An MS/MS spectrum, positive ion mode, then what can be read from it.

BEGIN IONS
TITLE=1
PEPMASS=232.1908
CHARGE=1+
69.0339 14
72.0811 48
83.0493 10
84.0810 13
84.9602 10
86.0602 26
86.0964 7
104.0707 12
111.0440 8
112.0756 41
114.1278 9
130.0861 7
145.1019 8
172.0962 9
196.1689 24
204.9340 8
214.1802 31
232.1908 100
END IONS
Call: Ion formula C12H26NO3+; adduct and structure open. Confidence 0.99. RT = 2.7 min.
Annotated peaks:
- m/z 232.1908 C12H26NO3+ precursor
- m/z 214.1802 C12H24NO2+ (H2O lost)
- m/z 196.1689 C12H22NO+ (2 H2O lost)
- m/z 130.0861 C6H12NO2+
- m/z 114.1278 C7H16N+
- m/z 112.0756 C6H10NO+
- m/z 111.0440 C6H7O2+
- m/z 104.0707 C4H10NO2+
- m/z 86.0964 C5H12N+
- m/z 86.0602 C4H8NO+
- m/z 84.0810 C5H10N+
- m/z 83.0493 C5H7O+
- m/z 72.0811 C4H10N+
- m/z 69.0339 C4H5O+

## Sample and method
Sample origin: Rattus norvegicus
Acquired on: Q Exactive
Preparation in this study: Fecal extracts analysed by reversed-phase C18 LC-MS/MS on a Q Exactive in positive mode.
This injection: treatment: prebiotic diet; setting: normal light-dark cycle; material: feces
Dataset: ONR Primary - Rat - fecal
Keywords: ONR, Stool, metabolomics, sleep, GNPS
Repository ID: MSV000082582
